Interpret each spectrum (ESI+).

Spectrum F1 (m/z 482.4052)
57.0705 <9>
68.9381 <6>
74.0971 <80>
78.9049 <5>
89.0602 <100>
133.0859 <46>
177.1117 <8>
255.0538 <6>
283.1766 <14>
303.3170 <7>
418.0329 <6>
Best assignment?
Ion formula C25H56NO7+; adduct and structure open. Class: Organooxygen compounds. Retention 669 s.
Peaks: 283.1766 C12H27O7+; 57.0705 C4H9+

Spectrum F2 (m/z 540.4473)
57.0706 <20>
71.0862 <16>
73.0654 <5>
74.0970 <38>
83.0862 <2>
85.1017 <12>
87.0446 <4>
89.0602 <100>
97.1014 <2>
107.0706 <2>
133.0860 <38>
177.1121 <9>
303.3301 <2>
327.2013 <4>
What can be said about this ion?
Ion formula C28H62NO8+; adduct and structure open. Retention 655 s.
Peaks: 87.0446 C4H7O2+; 85.1017 C6H13+; 73.0654 C4H9O+; 71.0862 C5H11+; 57.0706 C4H9+

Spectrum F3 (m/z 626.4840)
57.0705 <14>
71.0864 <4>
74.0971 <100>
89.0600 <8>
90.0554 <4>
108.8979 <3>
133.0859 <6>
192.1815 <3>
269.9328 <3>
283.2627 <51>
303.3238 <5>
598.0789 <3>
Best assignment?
Ion formula C32H68NO10+; adduct and structure open. Retention 662 s.
Peaks: 133.0859 C6H13O3+; 89.0600 C4H9O2+; 57.0705 C4H9+

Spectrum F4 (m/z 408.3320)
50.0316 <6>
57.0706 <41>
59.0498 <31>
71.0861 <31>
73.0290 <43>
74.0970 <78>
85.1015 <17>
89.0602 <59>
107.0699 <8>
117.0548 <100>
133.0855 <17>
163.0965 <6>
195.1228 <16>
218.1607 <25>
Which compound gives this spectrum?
Ion formula C21H46NO6+; adduct and structure open. Retention 649 s.
Peaks: 195.1228 C8H19O5+; 163.0965 C7H15O4+; 117.0548 C5H9O3+; 107.0699 C4H11O3+; 85.1015 C6H13+; 73.0290 C3H5O2+; 71.0861 C5H11+; 59.0498 C3H7O+; 57.0706 C4H9+

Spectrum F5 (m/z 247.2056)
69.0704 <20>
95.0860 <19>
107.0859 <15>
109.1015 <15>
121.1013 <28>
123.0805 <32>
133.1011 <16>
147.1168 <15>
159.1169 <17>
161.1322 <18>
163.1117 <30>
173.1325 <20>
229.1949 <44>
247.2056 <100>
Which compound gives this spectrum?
Ion formula C17H27O+; adduct and structure open. Class: Prenol lipids. Retention 643 s.
Peaks: 247.2056 precursor; 229.1949 C17H25+ loss of H2O; 173.1325 C13H17+ loss of C4H10O; 163.1117 C11H15O+ loss of C6H12; 161.1322 C12H17+ loss of C5H10O; 159.1169 C12H15+ loss of C5H12O; 147.1168 C11H15+; 133.1011 C10H13+; 123.0805 C8H11O+; 121.1013 C9H13+; 109.1015 C8H13+; 107.0859 C8H11+; 95.0860 C7H11+; 69.0704 C5H9+
Possible structures for C17H26O [M+H]+ (probability): Acetylcedrene, CC(=O)C1=C(C)C2CC3(C1)C(C)CCC3C2(C)C, p=9%; C=C1CCC23CC1C(C)(C)C2C(C(C)=O)CC3C, p=4%; not listed, p=87%

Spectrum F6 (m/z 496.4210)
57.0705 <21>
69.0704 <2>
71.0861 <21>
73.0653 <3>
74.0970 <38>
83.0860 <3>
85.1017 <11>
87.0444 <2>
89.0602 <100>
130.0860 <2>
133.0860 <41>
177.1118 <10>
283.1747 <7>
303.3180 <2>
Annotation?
Ion formula C26H58NO7+; adduct and structure open. Retention 655 s.
Peaks: 85.1017 C6H13+; 71.0861 C5H11+; 57.0705 C4H9+

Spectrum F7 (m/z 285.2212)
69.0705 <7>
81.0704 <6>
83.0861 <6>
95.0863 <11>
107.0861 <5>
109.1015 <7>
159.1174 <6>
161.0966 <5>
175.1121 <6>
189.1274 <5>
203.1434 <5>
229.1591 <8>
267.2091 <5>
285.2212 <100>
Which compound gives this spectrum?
Ion formula C20H29O+; adduct and structure open. Retention 646 s.
Peaks: 285.2212 precursor; 229.1591 C16H21O+ loss of C4H8; 203.1434 C14H19O+ loss of C6H10; 189.1274 C13H17O+ loss of C7H12; 175.1121 C12H15O+; 161.0966 C11H13O+; 159.1174 C12H15+; 109.1015 C8H13+; 107.0861 C8H11+; 95.0863 C7H11+; 83.0861 C6H11+; 81.0704 C6H9+; 69.0705 C5H9+

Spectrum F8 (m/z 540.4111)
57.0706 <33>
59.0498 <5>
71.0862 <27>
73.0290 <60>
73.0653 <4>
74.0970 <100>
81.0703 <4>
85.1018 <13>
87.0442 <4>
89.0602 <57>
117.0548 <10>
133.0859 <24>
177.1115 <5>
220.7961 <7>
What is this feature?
Ion formula C27H58NO9+; adduct and structure open. Retention 644 s.
Peaks: 133.0859 C6H13O3+; 117.0548 C5H9O3+; 89.0602 C4H9O2+; 85.1018 C6H13+; 73.0290 C3H5O2+; 71.0862 C5H11+; 59.0498 C3H7O+; 57.0706 C4H9+

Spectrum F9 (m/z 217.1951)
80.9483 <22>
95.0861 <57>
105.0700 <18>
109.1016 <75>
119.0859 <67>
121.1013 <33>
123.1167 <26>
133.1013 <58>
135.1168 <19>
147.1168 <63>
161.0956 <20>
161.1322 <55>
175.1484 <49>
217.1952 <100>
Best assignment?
Ion formula C16H25+; adduct and structure open. Retention 643 s.
Peaks: 217.1952 precursor; 175.1484 C13H19+ loss of C3H6; 161.1322 C12H17+ loss of C4H8; 147.1168 C11H15+ loss of C5H10; 135.1168 C10H15+ loss of C6H10; 133.1013 C10H13+ loss of C6H12; 123.1167 C9H15+ loss of C7H10; 121.1013 C9H13+ loss of C7H12; 119.0859 C9H11+ loss of C7H14; 109.1016 C8H13+; 105.0700 C8H9+; 95.0861 C7H11+

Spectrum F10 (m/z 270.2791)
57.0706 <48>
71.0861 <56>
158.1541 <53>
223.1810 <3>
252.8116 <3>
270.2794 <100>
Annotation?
Likely formula C17H35NO ([M+H]+, ion C17H36NO+). Retention 653 s.
Peaks: 270.2794 precursor; 158.1541 C9H20NO+; 71.0861 C5H11+; 57.0706 C4H9+
Possible structures for C17H35NO [M+H]+ (probability): N,N-bis(2-ethylhexyl)formamide, CCCCC(CC)CN(C=O)CC(CC)CCCC, p=28%; N,N-dioctylformamide, CCCCCCCCN(C=O)CCCCCCCC, p=6%; N-octylnonanamide, CCCCCCCCNC(=O)CCCCCCCC, p=4%; not listed, p=62%

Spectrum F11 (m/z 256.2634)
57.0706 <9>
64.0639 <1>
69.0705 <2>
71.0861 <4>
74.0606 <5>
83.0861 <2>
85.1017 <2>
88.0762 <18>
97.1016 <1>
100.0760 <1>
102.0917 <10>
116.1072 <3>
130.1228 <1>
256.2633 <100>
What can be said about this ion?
Putatively Palmitamide (C16H33NO, [M+H]+): CCCCCCCCCCCCCCCC(N)=O The spectrum does not place double bonds or branches. Retention 646 s.
Peaks: 256.2633 precursor; 130.1228 C7H16NO+; 116.1072 C6H14NO+; 102.0917 C5H12NO+; 100.0760 C5H10NO+; 97.1016 C7H13+; 88.0762 C4H10NO+; 85.1017 C6H13+; 83.0861 C6H11+; 74.0606 C3H8NO+; 71.0861 C5H11+; 69.0705 C5H9+; 57.0706 C4H9+

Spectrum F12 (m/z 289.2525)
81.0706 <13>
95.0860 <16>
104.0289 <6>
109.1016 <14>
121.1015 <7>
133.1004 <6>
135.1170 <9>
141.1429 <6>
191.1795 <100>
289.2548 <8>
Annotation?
Ion formula C20H33O+; adduct and structure open. Retention 671 s.
Peaks: 289.2548 precursor; 191.1795 C14H23+ loss of C6H10O; 135.1170 C10H15+; 121.1015 C9H13+; 109.1016 C8H13+; 95.0860 C7H11+; 81.0706 C6H9+

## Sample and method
Source given for the study: environmental samples
Mass spectrometer: Q Exactive HF
Preparation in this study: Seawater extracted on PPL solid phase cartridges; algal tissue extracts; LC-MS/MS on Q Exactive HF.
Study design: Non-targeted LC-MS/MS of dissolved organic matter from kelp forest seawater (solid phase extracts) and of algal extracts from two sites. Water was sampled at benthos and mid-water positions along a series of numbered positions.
Run details: material: seawater dissolved organic matter; water position: Mid_water; extract: PPL solid phase extraction; setting: kelp forest site 1
Study: Non-targeted Metabolomics from Kelp Forest Dissolved Organic Matter
